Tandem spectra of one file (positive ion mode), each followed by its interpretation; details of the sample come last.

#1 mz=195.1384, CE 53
main peaks:
67.054 [C5H7+], 79.054 [C6H7+], 81.070 [C6H9+], 91.054 [C7H7+], 93.070 [C7H9+], 95.049 [C6H7O+], 95.086 [C7H11+], 107.086 [C8H11+], 135.117 [C10H15+], 136.076, 138.055, 149.133 [C11H17+], 177.092, 195.137 [C12H19O2+ (precursor)]
Composition C12H19O2+; not identified further. RT 4.4 min.

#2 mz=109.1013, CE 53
main peaks:
55.055 [C4H7+], 69.070 [C5H9+], 95.061
other peaks:
53.003, 55.018, 67.055 [C5H7+], 68.058, 69.034, 70.074, 82.065, 83.049, 91.054, 92.043, 93.070 [C7H9+]
Composition C8H13+; not identified further. RT 4.4 min.

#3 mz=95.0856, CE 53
main peaks:
67.054 [C5H7+], 95.086 [C7H11+ (precursor)]
other peaks:
53.039, 55.055 [C4H7+], 65.039 [C5H5+], 68.050, 68.058, 71.029, 83.079, 89.096, 93.070
Composition C7H11+; not identified further. Possibly formed in the source. RT 4.4 min.

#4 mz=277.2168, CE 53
main peaks:
67.054 [C5H7+], 69.070 [C5H9+], 79.054 [C6H7+], 81.070 [C6H9+], 91.054 [C7H7+], 93.070 [C7H9+], 95.049 [C6H7O+], 95.086 [C7H11+], 105.070 [C8H9+], 107.086 [C8H11+], 121.101 [C9H13+], 135.117 [C10H15+], 137.060 [C8H9O2+], 277.217 [C18H29O2+ (precursor)]
Composition C18H29O2+; not identified further. RT 4.4 min.

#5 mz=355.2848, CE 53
main peaks:
67.054, 69.070, 79.054 [C6H7+], 81.070 [C6H9+], 83.086 [C6H11+], 91.054 [C7H7+], 93.070 [C7H9+], 95.086 [C7H11+], 109.101 [C8H13+], 121.101 [C9H13+], 123.117 [C9H15+], 245.227 [C18H29+], 263.237 [C18H31O+], 337.275 [C21H37O3+]
C21H38O4, [M+H]+: MG 18:2 or an isomer (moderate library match). The chain is known only by its carbons and double bonds. Compound class: monoacylglycerol. RT 4.4 min.

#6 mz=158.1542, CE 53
main peaks:
102.092 [C5H12NO+], 158.154 [C9H20NO+ (precursor)]
other peaks:
57.070 [C4H9+], 67.054 [C5H7+], 72.045 [C3H6NO+], 81.070 [C6H9+], 91.054, 95.086 [C7H11+], 98.060, 99.044, 115.054, 117.070, 129.070, 131.086
Composition C9H20NO+; not identified further. RT 4.5 min.

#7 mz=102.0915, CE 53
main peaks:
60.045 [C2H6NO+], 74.060 [C3H8NO+], 102.092 [C5H12NO+ (precursor)]
other peaks:
55.054 [C4H7+], 56.965, 57.034 [C3H5O+], 58.065 [C3H8N+], 59.049 [C3H7O+], 59.061, 73.929
Composition C5H12NO+; not identified further. RT 4.5 min.

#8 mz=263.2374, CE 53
main peaks:
67.054 [C5H7+], 79.054 [C6H7+], 81.070 [C6H9+], 86.097, 91.054 [C7H7+], 95.086 [C7H11+], 104.053, 109.101 [C8H13+], 173.118, 229.144, 245.227 [C18H29+], 263.237 [C18H31O+ (precursor)]
other peaks:
69.070 [C5H9+], 93.070 [C7H9+]
Formula only (level 4): ion C18H31O+; adduct uncertain. Possibly an in-source product of scan 5. RT 4.5 min.

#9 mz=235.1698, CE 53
main peaks:
159.066, 217.159 [C15H21O+], 235.170 [C15H23O2+ (precursor)]
other peaks:
67.054 [C5H7+], 79.054 [C6H7+], 81.070 [C6H9+], 91.054 [C7H7+], 93.070 [C7H9+], 105.070 [C8H9+], 119.086 [C9H11+], 173.082, 216.138, 217.108, 218.163
Composition C15H23O2+; not identified further. RT 4.5 min.

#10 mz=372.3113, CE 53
main peaks:
67.054 [C5H7+], 69.070 [C5H9+], 79.054 [C6H7+], 81.070 [C6H9+], 83.086 [C6H11+], 91.054 [C7H7+], 93.070 [C7H9+], 95.086 [C7H11+], 109.101 [C8H13+], 121.101 [C9H13+], 123.117 [C9H15+], 245.227 [C18H29+], 263.237 [C18H31O+], 337.274 [C21H37O3+]
Composition C21H42NO4+; not identified further. RT 4.5 min.

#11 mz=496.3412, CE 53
main peaks:
86.097 [C5H12N+], 98.984 [H4O4P+], 104.107 [C5H14NO+], 184.074 [C5H15NO4P+], 496.341 [C24H51NO7P+ (precursor)]
other peaks:
58.065, 60.081 [C3H10N+], 70.065, 71.073, 105.110, 125.000 [C2H6O4P+], 155.011, 185.077, 478.331 [C24H49NO6P+]
Fragments are those of a lysophosphatidylcholine. Mass fits LPC 16:0, C24H50NO7P, as [M+H]+. RT 4.5 min.

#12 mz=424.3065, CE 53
main peaks:
67.054 [C5H7+], 70.065, 79.054 [C6H7+], 81.070 [C6H9+], 91.054 [C7H7+], 93.070 [C7H9+], 95.086 [C7H11+], 105.070 [C8H9+], 107.086 [C8H11+], 109.101 [C8H13+], 119.086 [C9H11+], 353.248 [C24H33O2+], 371.258 [C24H35O3+], 389.269 [C24H37O4+]
Composition C24H42NO5+; not identified further. RT 4.5 min.

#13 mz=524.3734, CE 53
main peaks:
86.097 [C5H12N+], 98.984 [H4O4P+], 104.107 [C5H14NO+], 184.074 [C5H15NO4P+], 524.373 [C26H55NO7P+ (precursor)]
other peaks:
60.081 [C3H10N+], 70.065 [C4H8N+], 71.073, 91.054 [C7H7+], 120.081 [C8H10N+], 125.000 [C2H6O4P+], 150.055 [C8H8NO2+], 185.077, 506.362 [C26H53NO6P+]
lysophosphatidylcholine; LPC 18:0; C26H54NO7P; [M+H]+. RT 4.5 min.

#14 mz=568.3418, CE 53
main peaks:
70.065 [C4H8N+], 86.097 [C5H12N+], 104.107 [C5H14NO+], 184.074 [C5H15NO4P+], 568.340 [C30H51NO7P+ (precursor)]
other peaks:
60.081 [C3H10N+], 67.054 [C5H7+], 71.073, 79.054 [C6H7+], 81.070 [C6H9+], 91.054 [C7H7+], 98.984 [H4O4P+], 116.071 [C5H10NO2+], 125.000 [C2H6O4P+]
[M+H]+ of LPC 22:6, C30H50NO7P (rule-based lipid annotation). RT 4.5 min.

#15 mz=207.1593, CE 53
main peaks:
73.065 [C4H9O+], 89.060 [C4H9O2+]
other peaks:
55.055, 57.070 [C4H9+], 59.049 [C3H7O+], 83.086 [C6H11+], 90.063, 91.054 [C7H7+], 101.096 [C6H13O+], 107.070 [C4H11O3+], 133.086 [C6H13O3+], 145.123, 146.060, 151.097 [C6H15O4+]
Composition C10H23O4+; not identified further. Class: Organooxygen compounds. RT 4.5 min.

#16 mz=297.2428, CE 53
main peaks:
67.054 [C5H7+], 69.070 [C5H9+], 71.086 [C5H11+], 79.054 [C6H7+], 81.070 [C6H9+], 91.054 [C7H7+], 93.070 [C7H9+], 95.086 [C7H11+], 109.101 [C8H13+], 121.101 [C9H13+], 123.117 [C9H15+], 261.221 [C18H29O+], 279.232 [C18H31O2+], 280.235
Composition C18H33O3+; not identified further. RT 4.6 min.

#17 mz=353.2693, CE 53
main peaks:
67.054 [C5H7+], 79.054 [C6H7+], 81.070 [C6H9+], 91.054 [C7H7+], 93.070 [C7H9+], 95.049, 95.086 [C7H11+], 107.086 [C8H11+], 109.101 [C8H13+], 121.101 [C9H13+], 135.117 [C10H15+], 243.211 [C18H27+], 261.222 [C18H29O+], 353.271 [C21H37O4+ (precursor)]
Lipid MG 18:3 (C21H36O4, [M+H]+), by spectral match. (monoacylglycerol). RT 4.6 min.

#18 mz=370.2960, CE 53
main peaks:
67.054 [C5H7+], 69.070 [C5H9+], 79.054 [C6H7+], 81.070 [C6H9+], 85.029 [C4H5O2+], 91.054 [C7H7+], 93.070 [C7H9+], 95.086 [C7H11+], 105.070 [C8H9+], 107.086 [C8H11+], 109.101 [C8H13+], 121.101 [C9H13+], 135.117 [C10H15+], 261.222 [C18H29O+]
Composition C21H40NO4+; not identified further. RT 4.6 min.

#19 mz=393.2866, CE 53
main peaks:
91.054 [C7H7+], 376.260 [C21H34N3O3+], 377.263
other peaks:
67.054 [C5H7+], 69.070 [C5H9+], 79.054 [C6H7+], 81.070 [C6H9+], 84.081 [C5H10N+], 86.097 [C5H12N+], 93.070 [C7H9+], 95.049 [C6H7O+], 95.086 [C7H11+], 105.070 [C8H9+], 231.138 [C15H19O2+]
Level 4: C21H36N4O3 | [M+H]+. RT 4.6 min.

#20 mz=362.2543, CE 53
main peaks:
67.054 [C5H7+], 69.070 [C5H9+], 70.065, 79.054 [C6H7+], 81.070 [C6H9+], 87.044 [C4H7O2+], 91.054 [C7H7+], 93.070 [C7H9+], 95.049 [C6H7O+], 95.086 [C7H11+], 156.102 [C8H14NO2+], 233.132, 291.196 [C18H27O3+], 309.207 [C18H29O4+]
Composition C18H36NO6+; not identified further. RT 4.6 min.

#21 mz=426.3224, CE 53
main peaks:
67.054 [C5H7+], 79.054 [C6H7+], 81.070 [C6H9+], 91.054 [C7H7+], 105.070 [C8H9+], 285.243 [C17H33O3+], 355.263 [C24H35O2+], 356.267, 373.274 [C24H37O3+]
other peaks:
62.060, 70.065, 93.070 [C7H9+], 95.086 [C7H11+], 374.278
[M+NH4]+ of C24H40O5: cholic acid, CC(CCC(=O)O)C1CCC2C3C(O)CC4CC(O)CCC4(C)C3CC(O)C12C, or an isomer much like it. Class: Steroids and steroid derivatives. RT 4.6 min.
Possible structures for C24H40O5 [M+NH4]+ (probability): cholic acid, CC(CCC(=O)O)C1CCC2C3C(O)CC4CC(O)CCC4(C)C3CC(O)C12C (34%) | avicholic acid, CC(CCC(=O)O)C1C(O)CC2C3C(O)CC4CC(O)CCC4(C)C3CCC21C (7%) | CC(CCC(=O)O)C1C(O)CC2C3C(O)CC4CCCCC4(C)C3CC(O)C21C (6%) | 6a,12a-Dihydroxylithocholic acid, CC(CCC(=O)O)C1CCC2C3CC(O)C4CC(O)CCC4(C)C3CC(O)C12C (6%) | CC(CCC(=O)O)C1CCC2C3C(O)CC4CC(O)CCC4(C)C3C(O)CC12C (4%) | none of these (43%)

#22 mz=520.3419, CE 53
main peaks:
86.097 [C5H12N+], 104.107 [C5H14NO+], 184.074 [C5H15NO4P+], 520.341 [C26H51NO7P+ (precursor)]
other peaks:
60.081 [C3H10N+], 70.065 [C4H8N+], 71.073, 79.054 [C6H7+], 91.054 [C7H7+], 98.984 [H4O4P+], 105.070 [C8H9+], 120.081 [C8H10N+], 125.000 [C2H6O4P+], 502.329 [C26H49NO6P+]
Level 3: LPC 18:2 | C26H50NO7P | [M+H]+. The chain is known only by its carbons and double bonds. RT 4.6 min.

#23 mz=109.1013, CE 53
main peaks:
67.054 [C5H7+], 81.070 [C6H9+], 109.101 [C8H13+ (precursor)]
other peaks:
53.039, 55.055 [C4H7+], 65.039 [C5H5+], 68.058, 69.070 [C5H9+], 79.054 [C6H7+], 81.034, 82.065, 91.054, 92.040, 107.086
Composition C8H13+; not identified further. Co-elutes with scan 17, which gives this ion as a fragment: possibly formed in the source. RT 4.6 min.

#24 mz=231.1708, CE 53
main peaks:
72.081 [C4H10N+], 86.097 [C5H12N+]
other peaks:
57.058, 69.070, 73.084, 79.054, 81.034, 87.100, 91.054, 103.054, 132.102 [C6H14NO2+], 185.165 [C10H21N2O+], 186.092, 231.171 [C11H23N2O3+ (precursor)]
Formula C11H22N2O3, ion [M+H]+. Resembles ValylIsoleucine (CCC(C)C(NC(=O)C(N)C(C)C)C(=O)O) but not peak for peak; possibly an isomer. Alternative with the same formula: Leucylvaline (CC(C)CC(N)C(=O)NC(C(=O)O)C(C)C). RT 4.6 min.

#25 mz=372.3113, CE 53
main peaks:
67.054 [C5H7+], 69.070 [C5H9+], 79.054 [C6H7+], 81.070 [C6H9+], 83.086 [C6H11+], 91.054 [C7H7+], 93.070 [C7H9+], 95.086 [C7H11+], 109.101 [C8H13+], 121.101 [C9H13+], 245.227 [C18H29+], 263.237 [C18H31O+], 337.274 [C21H37O3+]
other peaks:
123.117 [C9H15+]
Composition C21H42NO4+; not identified further. RT 4.6 min.

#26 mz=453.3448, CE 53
main peaks:
62.060 [C2H8NO+], 83.061 [C4H7N2+], 100.112 [C6H14N+], 110.071 [C5H8N3+], 156.077 [C6H10N3O2+], 313.274 [C19H37O3+], 453.342 [C24H45N4O4+ (precursor)]
other peaks:
67.055 [C5H7+], 70.065 [C4H8N+], 93.045 [C5H5N2+], 95.060 [C5H7N2+], 209.165 [C12H21N2O+], 210.149 [C12H20NO2+], 435.337
Best ion formula, uncertain: C24H45N4O4+. RT 4.7 min.
Possible structures for C24H44N4O4 [M+H]+ (probability): O=C1CCCCC(=O)NCCCCCCNC(=O)CCCCC(=O)NCCCCCCN1 (17%) | none of these (83%)

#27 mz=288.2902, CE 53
main peaks:
288.290 [C17H38NO2+ (precursor)]
other peaks:
67.054 [C5H7+], 69.070 [C5H9+], 70.065 [C4H8N+], 72.081 [C4H10N+], 79.054 [C6H7+], 81.070 [C6H9+], 86.097 [C5H12N+], 88.076 [C4H10NO+], 91.054, 95.086 [C7H11+], 106.086 [C4H12NO2+], 111.117 [C8H15+], 142.123 [C8H16NO+]
Best ion formula, uncertain: C17H38NO2+. RT 4.7 min.
Possible structures for C17H34O2 [M+NH4]+ (probability): FA 17:0, CCCCCCCCCCCCCCCCC(=O)O (26%) | Methyl hexadecanoate, CCCCCCCCCCCCCCCC(=O)OC (3%) | none of these (71%)

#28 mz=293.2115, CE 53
main peaks:
67.054 [C5H7+], 79.054 [C6H7+], 81.034 [C5H5O+], 81.070 [C6H9+], 87.044 [C4H7O2+], 91.054 [C7H7+], 93.070 [C7H9+], 95.049 [C6H7O+], 95.086 [C7H11+], 105.070 [C8H9+], 107.086 [C8H11+], 151.112 [C10H15O+], 275.201 [C18H27O2+], 293.212 [C18H29O3+ (precursor)]
Composition C18H29O3+; not identified further. RT 4.7 min.

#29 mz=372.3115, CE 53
main peaks:
67.054 [C5H7+], 69.070 [C5H9+], 79.054 [C6H7+], 81.070 [C6H9+], 83.086 [C6H11+], 91.054 [C7H7+], 93.070 [C7H9+], 95.086 [C7H11+], 109.101 [C8H13+], 121.101 [C9H13+], 123.117 [C9H15+], 245.227 [C18H29+], 263.237 [C18H31O+], 337.274 [C21H37O3+]
Composition C21H42NO4+; not identified further. RT 4.7 min.

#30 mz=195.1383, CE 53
main peaks:
65.039 [C5H5+], 67.054 [C5H7+], 79.054 [C6H7+], 81.070 [C6H9+], 89.060, 91.054 [C7H7+], 93.070 [C7H9+], 94.065, 95.049 [C6H7O+], 95.086 [C7H11+], 107.086 [C8H11+], 135.117 [C10H15+], 136.076, 138.055
Composition C12H19O2+; not identified further. RT 4.8 min.

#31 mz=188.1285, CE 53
main peaks:
91.054 [C7H7+], 142.123 [C8H16NO+]
other peaks:
67.054 [C5H7+], 70.065 [C4H8N+], 79.054 [C6H7+], 81.070 [C6H9+], 86.060 [C4H8NO+], 86.097 [C5H12N+], 105.070 [C8H9+], 107.086 [C8H11+], 119.086, 143.127, 145.101, 170.118 [C9H16NO2+]
C9H18NO3+; most likely C9H17NO3 as [M+H]+. No structure assigned. RT 4.8 min.

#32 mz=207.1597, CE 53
main peaks:
73.065 [C4H9O+], 89.060 [C4H9O2+]
other peaks:
57.070 [C4H9+], 59.049 [C3H7O+], 79.054 [C6H7+], 83.086 [C6H11+], 90.063, 91.054 [C7H7+], 101.096 [C6H13O+], 105.070 [C8H9+], 107.071 [C4H11O3+], 133.086 [C6H13O3+], 146.060, 151.097 [C6H15O4+]
Composition C10H23O4+; not identified further. Class: Organooxygen compounds. RT 4.8 min.

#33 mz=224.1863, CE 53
main peaks:
89.060 [C4H9O2+], 133.086, 149.024, 151.097 [C6H15O4+], 207.159 [C10H23O4+]
other peaks:
57.070 [C4H9+], 65.039 [C5H5+], 67.055 [C5H7+], 73.065 [C4H9O+], 91.054 [C7H7+], 95.049 [C6H7O+], 101.096 [C6H13O+], 145.123 [C8H17O2+], 177.055
Composition C10H26NO4+; not identified further. Another ion of the same compound would help confirm this. RT 4.8 min.

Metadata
Organism listed for the study: Mus musculus
MS platform: Thermo Q Exactive Orbitrap
Sample: chromatography: HILIC; Merck SeQuant ZIC-pHILIC (150 x 2.1mm,5um); material: Feces
Dataset: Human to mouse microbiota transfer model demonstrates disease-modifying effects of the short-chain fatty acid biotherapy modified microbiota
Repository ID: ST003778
